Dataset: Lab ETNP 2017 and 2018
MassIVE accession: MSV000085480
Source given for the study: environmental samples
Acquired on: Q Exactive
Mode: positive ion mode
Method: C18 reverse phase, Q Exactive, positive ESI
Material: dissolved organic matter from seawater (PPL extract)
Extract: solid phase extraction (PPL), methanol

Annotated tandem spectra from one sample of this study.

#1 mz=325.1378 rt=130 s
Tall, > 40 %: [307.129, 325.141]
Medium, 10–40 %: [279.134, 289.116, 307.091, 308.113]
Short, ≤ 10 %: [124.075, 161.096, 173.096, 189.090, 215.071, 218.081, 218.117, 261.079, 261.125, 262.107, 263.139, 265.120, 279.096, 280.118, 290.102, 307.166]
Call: The ion is C15H21N2O6+.
Fragment ions: 124.075 C7H10NO+; 161.096 C11H13O+; 173.096 C12H13O+; 189.090 C12H13O2+; 215.071 C13H11O3+; 218.081 C12H12NO3+; 218.117 C13H16NO2+; 262.107 C14H16NO4+ (CH5NO2 lost); 263.139 C14H19N2O3+ (CH2O3 lost); 279.134 C14H19N2O4+ (CH2O2 lost); 280.118 C14H18NO5+ (CH3NO lost); 290.102 C15H16NO5+ (H2O + NH3 lost); 307.129 C15H19N2O5+ (H2O lost); 308.113 C15H18NO6+ (NH3 lost); 325.141 precursor

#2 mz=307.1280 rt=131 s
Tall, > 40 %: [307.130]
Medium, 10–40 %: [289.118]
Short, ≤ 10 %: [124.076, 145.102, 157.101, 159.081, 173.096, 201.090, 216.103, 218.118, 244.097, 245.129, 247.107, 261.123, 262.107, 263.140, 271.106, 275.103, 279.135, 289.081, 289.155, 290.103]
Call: The ion is C15H19N2O5+.
Fragment ions: 124.076 C7H10NO+; 145.102 C11H13+; 157.101 C12H13+; 159.081 C11H11O+; 173.096 C12H13O+; 218.118 C13H16NO2+ (C2H3NO3 lost); 244.097 C14H14NO3+ (CH5NO2 lost); 245.129 C14H17N2O2+ (CH2O3 lost); 247.107 C13H15N2O3+ (C2H4O2 lost); 261.123 C14H17N2O3+ (CH2O2 lost); 262.107 C14H16NO4+ (CH3NO lost); 263.140 C14H19N2O3+ (CO2 lost); 275.103 C14H15N2O4+ (CH4O lost); 279.135 C14H19N2O4+ (CO lost); 289.118 C15H17N2O4+ (H2O lost); 290.103 C15H16NO5+ (NH3 lost); 307.130 precursor

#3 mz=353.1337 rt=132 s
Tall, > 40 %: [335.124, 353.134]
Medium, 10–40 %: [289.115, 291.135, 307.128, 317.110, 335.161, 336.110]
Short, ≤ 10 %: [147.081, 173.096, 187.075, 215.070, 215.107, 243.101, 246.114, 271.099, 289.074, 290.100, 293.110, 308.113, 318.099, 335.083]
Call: Ion formula probably C16H21N2O7+.
Fragment ions: 147.081 C10H11O+; 173.096 C12H13O+; 187.075 C12H11O2+; 215.070 C13H11O3+; 215.107 C14H15O2+; 243.101 C15H15O3+; 246.114 C14H16NO3+; 289.115 C12H19NO7+•; 291.135 C15H19N2O4+ (CH2O3 lost); 307.128 C15H19N2O5+ (CH2O2 lost); 308.113 C15H18NO6+ (CH3NO lost); 318.099 C16H16NO6+ (H2O + NH3 lost); 335.124 C16H19N2O6+ (H2O lost); 353.134 precursor

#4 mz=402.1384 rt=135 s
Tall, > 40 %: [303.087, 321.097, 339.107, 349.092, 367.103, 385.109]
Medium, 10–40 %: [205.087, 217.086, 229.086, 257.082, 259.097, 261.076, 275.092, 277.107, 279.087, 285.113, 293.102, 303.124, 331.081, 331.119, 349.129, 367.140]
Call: Ion C17H24NO10+, likely [M+NH4]+ of C17H20O10; structure open.
Fragment ions: 205.087 C12H13O3+; 217.086 C13H13O3+; 229.086 C14H13O3+; 257.082 C15H13O4+; 259.097 C15H15O4+; 261.076 C14H13O5+; 275.092 C15H15O5+; 277.107 C15H17O5+; 279.087 C14H15O6+; 293.102 C15H17O6+; 303.087 C16H15O6+ (CH9NO4 lost); 321.097 C16H17O7+ (CH7NO3 lost); 331.081 C17H15O7+ (H9NO3 lost); 339.107 C16H19O8+ (CH5NO2 lost); 349.092 C17H17O8+ (2 H2O + NH3 lost); 367.103 C17H19O9+ (H2O + NH3 lost)

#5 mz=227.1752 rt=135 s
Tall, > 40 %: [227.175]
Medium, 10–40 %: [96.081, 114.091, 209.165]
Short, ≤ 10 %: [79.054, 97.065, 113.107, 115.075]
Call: The ion is C12H23N2O2+.
Fragment ions: 79.054 C6H7+; 96.081 C6H10N+; 113.107 C6H13N2+; 114.091 C6H12NO+; 115.075 C6H11O2+; 209.165 C12H21N2O+ (H2O lost); 227.175 precursor

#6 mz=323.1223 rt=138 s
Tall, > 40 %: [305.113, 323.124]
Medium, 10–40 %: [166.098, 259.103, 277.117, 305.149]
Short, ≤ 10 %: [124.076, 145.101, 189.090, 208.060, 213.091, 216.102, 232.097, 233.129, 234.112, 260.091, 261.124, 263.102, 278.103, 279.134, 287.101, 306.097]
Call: The ion is C15H19N2O6+.
Fragment ions: 124.076 C7H10NO+; 145.101 C11H13+; 189.090 C12H13O2+; 208.060 C10H10NO4+; 213.091 C14H13O2+; 216.102 C13H14NO2+; 232.097 C13H14NO3+ (C2H5NO3 lost); 233.129 C13H17N2O2+ (C2H2O4 lost); 234.112 C13H16NO3+ (C2H3NO3 lost); 260.091 C14H14NO4+ (CH5NO2 lost); 261.124 C14H17N2O3+ (CH2O3 lost); 263.102 C13H15N2O4+ (C2H4O2 lost); 278.103 C14H16NO5+ (CH3NO lost); 279.134 C14H19N2O4+ (CO2 lost); 305.113 C15H17N2O5+ (H2O lost); 306.097 C15H16NO6+ (NH3 lost); 323.124 precursor

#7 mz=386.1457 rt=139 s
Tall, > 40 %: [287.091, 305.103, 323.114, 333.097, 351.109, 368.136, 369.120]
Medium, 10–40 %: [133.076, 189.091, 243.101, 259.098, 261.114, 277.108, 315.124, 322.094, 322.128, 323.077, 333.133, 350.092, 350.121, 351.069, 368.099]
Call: The ion is C17H24NO9+.
Fragment ions: 189.091 C12H13O2+; 243.101 C15H15O3+; 277.108 C15H17O5+; 287.091 C16H15O5+ (CH9NO4 lost); 305.103 C16H17O6+ (CH7NO3 lost); 322.128 C16H20NO6+ (CH2O2 + H2O lost); 323.077 C15H15O8+ (C2H9NO lost); 323.114 C16H19O7+ (CH5NO2 lost); 333.097 C17H17O7+ (2 H2O + NH3 lost); 351.109 C17H19O8+ (H2O + NH3 lost)

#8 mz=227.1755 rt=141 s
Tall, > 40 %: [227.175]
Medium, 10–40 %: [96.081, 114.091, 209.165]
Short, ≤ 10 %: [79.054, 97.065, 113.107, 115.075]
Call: The ion is C12H23N2O2+.
Fragment ions: 79.054 C6H7+; 96.081 C6H10N+; 113.107 C6H13N2+; 114.091 C6H12NO+; 209.165 C12H21N2O+ (H2O lost); 227.175 precursor

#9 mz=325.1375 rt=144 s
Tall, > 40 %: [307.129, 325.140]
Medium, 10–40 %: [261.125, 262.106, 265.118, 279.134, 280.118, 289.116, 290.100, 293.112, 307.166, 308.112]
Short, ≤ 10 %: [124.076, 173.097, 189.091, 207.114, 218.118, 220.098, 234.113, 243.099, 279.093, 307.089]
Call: The ion is C15H21N2O6+.
Fragment ions: 124.076 C7H10NO+; 173.097 C12H13O+; 189.091 C12H13O2+; 218.118 C13H16NO2+; 234.113 C13H16NO3+ (C2H5NO3 lost); 262.106 C14H16NO4+ (CH5NO2 lost); 265.118 C13H17N2O4+ (C2H4O2 lost); 279.134 C14H19N2O4+ (CH2O2 lost); 280.118 C14H18NO5+ (CH3NO lost); 293.112 C14H17N2O5+ (CH4O lost); 307.129 C15H19N2O5+ (H2O lost); 308.112 C15H18NO6+ (NH3 lost); 325.140 precursor

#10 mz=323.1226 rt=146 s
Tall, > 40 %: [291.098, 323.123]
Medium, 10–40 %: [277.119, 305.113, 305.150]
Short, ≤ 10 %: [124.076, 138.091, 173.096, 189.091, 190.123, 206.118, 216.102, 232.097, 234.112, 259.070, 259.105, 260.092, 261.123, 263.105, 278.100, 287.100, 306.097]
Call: The ion is C15H19N2O6+.
Fragment ions: 124.076 C7H10NO+; 138.091 C8H12NO+; 173.096 C12H13O+; 189.091 C12H13O2+; 190.123 C12H16NO+; 206.118 C12H16NO2+; 216.102 C13H14NO2+; 232.097 C13H14NO3+ (C2H5NO3 lost); 234.112 C13H16NO3+ (C2H3NO3 lost); 259.070 C13H11N2O4+ (C2H8O2 lost); 259.105 C11H17NO6+•; 260.092 C14H14NO4+ (CH5NO2 lost); 261.123 C14H17N2O3+ (CH2O3 lost); 277.119 C14H17N2O4+ (CH2O2 lost); 291.098 C14H15N2O5+ (CH4O lost); 305.113 C15H17N2O5+ (H2O lost); 306.097 C15H16NO6+ (NH3 lost); 323.123 precursor

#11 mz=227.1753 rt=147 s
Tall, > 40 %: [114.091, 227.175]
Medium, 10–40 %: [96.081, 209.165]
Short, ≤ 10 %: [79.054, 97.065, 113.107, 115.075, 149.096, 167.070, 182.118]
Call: The ion is C12H23N2O2+.
Fragment ions: 79.054 C6H7+; 96.081 C6H10N+; 113.107 C6H13N2+; 114.091 C6H12NO+; 209.165 C12H21N2O+ (H2O lost); 227.175 precursor

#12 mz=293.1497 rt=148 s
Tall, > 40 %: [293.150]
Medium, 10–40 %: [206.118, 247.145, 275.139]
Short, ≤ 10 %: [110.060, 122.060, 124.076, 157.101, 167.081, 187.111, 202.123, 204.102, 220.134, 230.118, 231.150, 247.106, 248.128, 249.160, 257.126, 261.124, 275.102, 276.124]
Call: The ion is C15H21N2O4+.
Fragment ions: 110.060 C6H8NO+; 122.060 C7H8NO+; 124.076 C7H10NO+; 157.101 C12H13+; 167.081 C8H11N2O2+; 187.111 C13H15O+; 202.123 C13H16NO+ (C2H5NO3 lost); 204.102 C12H14NO2+ (C3H7NO2 lost); 206.118 C12H16NO2+ (C3H5NO2 lost); 220.134 C13H18NO2+ (C2H3NO2 lost); 230.118 C14H16NO2+ (CH5NO2 lost); 247.145 C14H19N2O2+ (CH2O2 lost); 248.128 C14H18NO3+ (CH3NO lost); 249.160 C14H21N2O2+ (CO2 lost); 261.124 C14H17N2O3+ (CH4O lost); 275.139 C15H19N2O3+ (H2O lost); 293.150 precursor

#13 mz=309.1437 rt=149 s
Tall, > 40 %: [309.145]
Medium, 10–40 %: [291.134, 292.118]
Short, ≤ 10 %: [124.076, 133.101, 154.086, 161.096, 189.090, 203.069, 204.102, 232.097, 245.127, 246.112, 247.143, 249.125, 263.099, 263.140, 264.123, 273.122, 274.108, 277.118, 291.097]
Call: The ion is C15H21N2O5+.
Fragment ions: 124.076 C7H10NO+; 133.101 C10H13+; 154.086 C8H12NO2+; 161.096 C11H13O+; 189.090 C12H13O2+; 204.102 C12H14NO2+; 232.097 C13H14NO3+ (C2H7NO2 lost); 246.112 C14H16NO3+ (CH5NO2 lost); 247.143 C14H19N2O2+ (CH2O3 lost); 264.123 C14H18NO4+ (CH3NO lost); 273.122 C15H17N2O3+ (2 H2O lost); 274.108 C15H16NO4+ (H2O + NH3 lost); 277.118 C14H17N2O4+ (CH4O lost); 291.134 C15H19N2O4+ (H2O lost); 292.118 C15H18NO5+ (NH3 lost); 309.145 precursor

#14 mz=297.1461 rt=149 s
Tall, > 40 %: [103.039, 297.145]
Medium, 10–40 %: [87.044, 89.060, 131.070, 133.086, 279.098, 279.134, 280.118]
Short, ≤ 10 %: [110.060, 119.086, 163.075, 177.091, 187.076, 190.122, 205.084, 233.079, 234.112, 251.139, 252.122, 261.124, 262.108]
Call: The ion is C14H21N2O5+.
Fragment ions: 87.044 C4H7O2+; 89.060 C4H9O2+; 103.039 C4H7O3+; 110.060 C6H8NO+; 119.086 C9H11+; 131.070 C6H11O3+; 133.086 C6H13O3+; 163.075 C10H11O2+; 177.091 C11H13O2+; 187.076 C12H11O2+; 190.122 C12H16NO+; 234.112 C13H16NO3+ (CH5NO2 lost); 251.139 C13H19N2O3+ (CH2O2 lost); 261.124 C14H17N2O3+ (2 H2O lost); 262.108 C14H16NO4+ (H2O + NH3 lost); 279.134 C14H19N2O4+ (H2O lost); 280.118 C14H18NO5+ (NH3 lost); 297.145 precursor

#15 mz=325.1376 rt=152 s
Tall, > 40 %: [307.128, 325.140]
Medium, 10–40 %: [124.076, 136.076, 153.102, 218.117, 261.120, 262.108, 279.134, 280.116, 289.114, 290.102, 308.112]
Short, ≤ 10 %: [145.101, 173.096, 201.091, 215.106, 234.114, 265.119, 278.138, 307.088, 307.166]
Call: The ion is C15H21N2O6+.
Fragment ions: 124.076 C7H10NO+; 136.076 C8H10NO+; 145.101 C11H13+; 153.102 C8H13N2O+; 173.096 C12H13O+; 201.091 C13H13O2+; 215.106 C14H15O2+; 218.117 C13H16NO2+; 262.108 C14H16NO4+ (CH5NO2 lost); 265.119 C13H17N2O4+ (C2H4O2 lost); 279.134 C14H19N2O4+ (CH2O2 lost); 290.102 C15H16NO5+ (H2O + NH3 lost); 307.128 C15H19N2O5+ (H2O lost); 308.112 C15H18NO6+ (NH3 lost); 325.140 precursor

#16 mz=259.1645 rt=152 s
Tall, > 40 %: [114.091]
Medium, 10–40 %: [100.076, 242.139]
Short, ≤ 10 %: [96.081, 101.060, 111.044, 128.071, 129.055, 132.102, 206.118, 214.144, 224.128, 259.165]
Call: Ion C12H23N2O4+, likely [M+H]+ of C12H22N2O4; structure open.
Possible structures for C12H22N2O4 [M+H]+ (probability): NC(=O)CCCCC(=O)NCCCCCC(=O)O (in silico) 0.11; none of these 0.89
Fragment ions: 100.076 C5H10NO+; 111.044 C6H7O2+; 114.091 C6H12NO+; 128.071 C6H10NO2+; 214.144 C11H20NO3+ (CH3NO lost); 242.139 C12H20NO4+ (NH3 lost); 259.165 precursor

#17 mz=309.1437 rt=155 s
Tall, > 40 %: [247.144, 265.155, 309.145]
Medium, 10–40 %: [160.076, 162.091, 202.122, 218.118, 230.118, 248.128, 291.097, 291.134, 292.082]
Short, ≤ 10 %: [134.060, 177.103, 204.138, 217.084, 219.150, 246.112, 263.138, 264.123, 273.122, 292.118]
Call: The ion is C15H21N2O5+.
Fragment ions: 134.060 C8H8NO+; 160.076 C10H10NO+; 162.091 C10H12NO+; 177.103 C10H13N2O+; 202.122 C13H16NO+; 204.138 C13H18NO+; 218.118 C13H16NO2+ (C2H5NO3 lost); 219.150 C13H19N2O+ (C2H2O4 lost); 230.118 C14H16NO2+ (CH5NO3 lost); 246.112 C14H16NO3+ (CH5NO2 lost); 247.144 C14H19N2O2+ (CH2O3 lost); 248.128 C14H18NO3+ (CH3NO2 lost); 263.138 C14H19N2O3+ (CH2O2 lost); 264.123 C14H18NO4+ (CH3NO lost); 265.155 C14H21N2O3+ (CO2 lost); 291.134 C15H19N2O4+ (H2O lost); 292.118 C15H18NO5+ (NH3 lost); 309.145 precursor

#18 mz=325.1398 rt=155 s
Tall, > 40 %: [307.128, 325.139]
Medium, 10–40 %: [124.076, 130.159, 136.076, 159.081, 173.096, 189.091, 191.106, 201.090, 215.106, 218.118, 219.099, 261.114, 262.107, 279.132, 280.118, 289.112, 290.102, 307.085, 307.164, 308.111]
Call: The ion is C15H21N2O6+.
Fragment ions: 124.076 C7H10NO+; 136.076 C8H10NO+; 159.081 C11H11O+; 173.096 C12H13O+; 189.091 C12H13O2+; 191.106 C12H15O2+; 201.090 C13H13O2+; 215.106 C14H15O2+; 218.118 C13H16NO2+; 262.107 C14H16NO4+ (CH5NO2 lost); 280.118 C14H18NO5+ (CH3NO lost); 290.102 C15H16NO5+ (H2O + NH3 lost); 307.128 C15H19N2O5+ (H2O lost); 325.139 precursor

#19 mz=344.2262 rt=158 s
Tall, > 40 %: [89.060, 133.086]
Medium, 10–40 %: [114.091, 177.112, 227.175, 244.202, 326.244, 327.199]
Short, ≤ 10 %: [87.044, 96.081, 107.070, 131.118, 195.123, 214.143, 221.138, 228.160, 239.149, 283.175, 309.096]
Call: The ion is C14H34NO8+. Likely class: Organooxygen compounds.
Fragment ions: 89.060 C4H9O2+; 133.086 C6H13O3+; 177.112 C8H17O4+

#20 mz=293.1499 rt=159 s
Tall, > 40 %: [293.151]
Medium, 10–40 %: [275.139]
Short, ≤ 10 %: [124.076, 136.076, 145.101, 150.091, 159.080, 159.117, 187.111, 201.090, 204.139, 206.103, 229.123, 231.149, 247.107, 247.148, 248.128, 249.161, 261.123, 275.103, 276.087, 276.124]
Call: The ion is C15H21N2O4+.
Fragment ions: 124.076 C7H10NO+; 136.076 C8H10NO+; 145.101 C11H13+; 150.091 C9H12NO+; 159.080 C11H11O+; 159.117 C12H15+; 187.111 C13H15O+; 204.139 C13H18NO+ (C2H3NO3 lost); 231.149 C14H19N2O+ (CH2O3 lost); 247.107 C13H15N2O3+ (C2H6O lost); 248.128 C14H18NO3+ (CH3NO lost); 249.161 C14H21N2O2+ (CO2 lost); 261.123 C14H17N2O3+ (CH4O lost); 275.139 C15H19N2O3+ (H2O lost); 276.124 C15H18NO4+ (NH3 lost); 293.151 precursor

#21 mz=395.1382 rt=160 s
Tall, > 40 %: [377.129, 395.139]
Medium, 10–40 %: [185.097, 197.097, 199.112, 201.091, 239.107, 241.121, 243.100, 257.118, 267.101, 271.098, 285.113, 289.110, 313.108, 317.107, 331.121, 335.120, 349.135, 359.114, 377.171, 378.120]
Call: Precursor ion composition C15H17F2N8O3+; no structure assigned.
Fragment ions: 285.113 C13H12FN7+•; 313.108 C14H12FN7O+•; 317.107 C13H11F2N8+ (C2H6O3 lost); 331.121 C14H13F2N8+ (CH2O2 + H2O lost); 359.114 C15H14FN7O3+•; 377.129 C15H15F2N8O2+ (H2O lost); 395.139 precursor

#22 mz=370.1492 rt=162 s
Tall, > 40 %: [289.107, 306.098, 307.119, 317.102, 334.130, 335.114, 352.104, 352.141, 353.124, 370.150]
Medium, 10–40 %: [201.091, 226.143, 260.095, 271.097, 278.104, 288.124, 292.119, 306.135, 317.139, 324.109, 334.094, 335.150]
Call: The ion is C17H24NO8+.
Fragment ions: 201.091 C13H13O2+; 226.143 C12H20NO3+; 271.097 C16H15O4+ (CH9NO4 lost); 289.107 C16H17O5+ (CH7NO3 lost); 292.119 C15H18NO5+ (C2H6O3 lost); 306.098 C15H16NO6+ (C2H8O2 lost); 307.119 C16H19O6+ (CH5NO2 lost); 317.102 C17H17O6+ (2 H2O + NH3 lost); 324.109 C15H18NO7+ (C2H6O lost); 334.130 C17H20NO6+ (2 H2O lost); 335.114 C17H19O7+ (H2O + NH3 lost); 353.124 C17H21O8+ (NH3 lost); 370.150 precursor

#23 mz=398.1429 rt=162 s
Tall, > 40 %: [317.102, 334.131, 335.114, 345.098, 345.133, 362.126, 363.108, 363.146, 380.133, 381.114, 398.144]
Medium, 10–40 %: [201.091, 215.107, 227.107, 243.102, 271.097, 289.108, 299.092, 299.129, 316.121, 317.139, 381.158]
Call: The ion is C18H24NO9+.
Fragment ions: 201.091 C13H13O2+; 215.107 C14H15O2+; 227.107 C15H15O2+; 243.102 C15H15O3+; 271.097 C16H15O4+; 289.108 C16H17O5+; 299.092 C17H15O5+ (CH9NO4 lost); 317.102 C17H17O6+ (CH7NO3 lost); 335.114 C17H19O7+ (CH5NO2 lost); 345.098 C18H17O7+ (2 H2O + NH3 lost); 363.108 C18H19O8+ (H2O + NH3 lost); 380.133 C18H22NO8+ (H2O lost); 398.144 precursor

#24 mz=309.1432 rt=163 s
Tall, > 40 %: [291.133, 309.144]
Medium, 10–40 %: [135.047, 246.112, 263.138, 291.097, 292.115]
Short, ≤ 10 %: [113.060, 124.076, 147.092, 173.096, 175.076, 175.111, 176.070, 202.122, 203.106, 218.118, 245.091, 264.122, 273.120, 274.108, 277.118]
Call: The ion is C15H21N2O5+.
Fragment ions: 113.060 C6H9O2+; 124.076 C7H10NO+; 147.092 C9H11N2+; 173.096 C12H13O+; 175.076 C11H11O2+; 175.111 C12H15O+; 176.070 C10H10NO2+; 202.122 C13H16NO+; 203.106 C13H15O2+; 218.118 C13H16NO2+ (C2H5NO3 lost); 246.112 C14H16NO3+ (CH5NO2 lost); 264.122 C14H18NO4+ (CH3NO lost); 274.108 C15H16NO4+ (H2O + NH3 lost); 277.118 C14H17N2O4+ (CH4O lost); 291.133 C15H19N2O4+ (H2O lost); 309.144 precursor

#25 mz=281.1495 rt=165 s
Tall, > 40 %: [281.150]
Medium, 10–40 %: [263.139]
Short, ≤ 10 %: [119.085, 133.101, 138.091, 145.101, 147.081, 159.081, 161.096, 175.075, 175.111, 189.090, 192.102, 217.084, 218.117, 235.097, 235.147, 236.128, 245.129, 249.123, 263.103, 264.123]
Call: The ion is C14H21N2O4+.
Fragment ions: 119.085 C9H11+; 133.101 C10H13+; 138.091 C8H12NO+; 145.101 C11H13+; 147.081 C10H11O+; 159.081 C11H11O+; 161.096 C11H13O+; 175.075 C11H11O2+; 175.111 C12H15O+; 189.090 C12H13O2+ (C2H8N2O2 lost); 192.102 C11H14NO2+ (C3H7NO2 lost); 218.117 C13H16NO2+ (CH5NO2 lost); 235.097 C13H15O4+ (CH6N2 lost); 236.128 C13H18NO3+ (CH3NO lost); 245.129 C14H17N2O2+ (2 H2O lost); 249.123 C13H17N2O3+ (CH4O lost); 263.139 C14H19N2O3+ (H2O lost); 264.123 C14H18NO4+ (NH3 lost); 281.150 precursor
